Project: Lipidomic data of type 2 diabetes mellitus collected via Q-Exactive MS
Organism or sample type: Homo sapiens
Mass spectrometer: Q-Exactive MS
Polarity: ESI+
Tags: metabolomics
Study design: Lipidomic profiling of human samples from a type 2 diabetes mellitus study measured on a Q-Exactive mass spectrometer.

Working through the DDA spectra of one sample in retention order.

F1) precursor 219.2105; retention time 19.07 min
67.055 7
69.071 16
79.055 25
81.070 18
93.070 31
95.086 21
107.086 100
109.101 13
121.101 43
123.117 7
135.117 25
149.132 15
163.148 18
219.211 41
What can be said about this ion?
Composition C16H27+; not identified further. (p = 1.00).
Peak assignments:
- 219.211 = C16H27+ (precursor)
- 163.148 = C12H19+ (loss of C4H8)
- 149.132 = C11H17+ (loss of C5H10)
- 135.117 = C10H15+ (loss of C6H12)
- 123.117 = C9H15+ (loss of C7H12)
- 121.101 = C9H13+ (loss of C7H14)
- 109.101 = C8H13+
- 107.086 = C8H11+
- 95.086 = C7H11+
- 93.070 = C7H9+
- 81.070 = C6H9+
- 79.055 = C6H7+
- 69.071 = C5H9+
- 67.055 = C5H7+

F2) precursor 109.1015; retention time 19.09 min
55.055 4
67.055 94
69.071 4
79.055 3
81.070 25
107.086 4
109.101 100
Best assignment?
Composition C8H13+; not identified further. (p = 1.00).
Peak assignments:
- 109.101 = C8H13+ (precursor)
- 81.070 = C6H9+ (loss of C2H4)
- 69.071 = C5H9+ (loss of C3H4)
- 67.055 = C5H7+ (loss of C3H6)

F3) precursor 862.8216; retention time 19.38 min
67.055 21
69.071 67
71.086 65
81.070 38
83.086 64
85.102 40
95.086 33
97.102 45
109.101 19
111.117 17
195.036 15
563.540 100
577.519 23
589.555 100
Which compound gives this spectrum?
Likely formula C55H104O5 ([M+NH4]+, ion C55H108NO5+). (p = 0.98).
Peak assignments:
- 589.555 = C39H73O3+
- 577.519 = C37H69O4+
- 563.540 = C37H71O3+
- 111.117 = C8H15+
- 109.101 = C8H13+
- 97.102 = C7H13+
- 95.086 = C7H11+
- 85.102 = C6H13+
- 83.086 = C6H11+
- 81.070 = C6H9+
- 71.086 = C5H11+
- 69.071 = C5H9+
- 67.055 = C5H7+

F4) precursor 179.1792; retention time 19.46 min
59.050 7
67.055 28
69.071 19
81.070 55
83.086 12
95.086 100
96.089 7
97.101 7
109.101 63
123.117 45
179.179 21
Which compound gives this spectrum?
Composition C13H23+; not identified further. (p = 1.00).
Peak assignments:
- 179.179 = C13H23+ (precursor)
- 123.117 = C9H15+ (loss of C4H8)
- 109.101 = C8H13+ (loss of C5H10)
- 97.101 = C7H13+ (loss of C6H10)
- 95.086 = C7H11+ (loss of C6H12)
- 83.086 = C6H11+ (loss of C7H12)
- 81.070 = C6H9+ (loss of C7H14)
- 69.071 = C5H9+
- 67.055 = C5H7+

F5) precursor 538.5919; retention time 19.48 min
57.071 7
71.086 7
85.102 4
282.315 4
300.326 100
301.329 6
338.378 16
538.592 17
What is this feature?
Composition C36H76NO+; not identified further. (p = 0.99).
Peak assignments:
- 538.592 = C36H76NO+ (precursor)
- 300.326 = C19H42NO+
- 71.086 = C5H11+
- 57.071 = C4H9+

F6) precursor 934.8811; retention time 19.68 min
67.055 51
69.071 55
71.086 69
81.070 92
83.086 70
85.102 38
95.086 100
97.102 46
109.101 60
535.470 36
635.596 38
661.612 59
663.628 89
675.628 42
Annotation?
Composition C59H116NO6+; not identified further. (p = 0.98).
Peak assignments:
- 663.628 = C43H83O4+
- 109.101 = C8H13+
- 97.102 = C7H13+
- 95.086 = C7H11+
- 85.102 = C6H13+
- 83.086 = C6H11+
- 81.070 = C6H9+
- 71.086 = C5H11+
- 69.071 = C5H9+
- 67.055 = C5H7+

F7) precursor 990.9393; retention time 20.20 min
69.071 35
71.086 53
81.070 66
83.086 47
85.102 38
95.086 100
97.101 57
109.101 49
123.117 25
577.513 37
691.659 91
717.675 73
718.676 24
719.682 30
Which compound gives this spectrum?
Composition C63H124NO6+; not identified further. (p = 0.98).
Peak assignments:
- 123.117 = C9H15+
- 109.101 = C8H13+
- 97.101 = C7H13+
- 95.086 = C7H11+
- 85.102 = C6H13+
- 83.086 = C6H11+
- 81.070 = C6H9+
- 71.086 = C5H11+
- 69.071 = C5H9+

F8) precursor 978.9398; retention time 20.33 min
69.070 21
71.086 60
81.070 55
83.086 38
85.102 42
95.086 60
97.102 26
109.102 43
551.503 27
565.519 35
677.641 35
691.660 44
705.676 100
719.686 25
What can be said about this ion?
Composition C62H124NO6+; not identified further. (p = 0.98).
Peak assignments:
- 705.676 = C46H89O4+
- 691.660 = C45H87O4+
- 565.519 = C36H69O4+
- 551.503 = C35H67O4+
- 109.102 = C8H13+
- 97.102 = C7H13+
- 95.086 = C7H11+
- 85.102 = C6H13+
- 83.086 = C6H11+
- 81.070 = C6H9+
- 71.086 = C5H11+
- 69.070 = C5H9+

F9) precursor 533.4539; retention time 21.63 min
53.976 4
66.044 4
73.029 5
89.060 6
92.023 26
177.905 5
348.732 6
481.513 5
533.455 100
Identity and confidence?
Likely formula C32H62O4 ([M+Na]+, ion C32H62NaO4+). Likely class: Fatty Acyls. Another ion of the same compound would help confirm this. (p = 0.92).
Peak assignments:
- 533.455 = C32H62NaO4+ (precursor)
- 73.029 = C3H5O2+

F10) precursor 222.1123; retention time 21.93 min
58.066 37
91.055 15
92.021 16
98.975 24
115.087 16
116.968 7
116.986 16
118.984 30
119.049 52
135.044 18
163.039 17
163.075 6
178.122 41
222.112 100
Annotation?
Likely formula C12H15NO3 ([M+H]+, ion C12H16NO3+). (p = 0.91).
Peak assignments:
- 222.112 = C12H16NO3+ (precursor)
- 178.122 = C11H16NO+ (loss of CO2)
- 163.075 = C10H11O2+ (loss of C2H5NO)
- 163.039 = C9H7O3+ (loss of C3H9N)
- 135.044 = C8H7O2+ (loss of C4H9NO)
- 119.049 = C8H7O+
- 91.055 = C7H7+
- 58.066 = C3H8N+
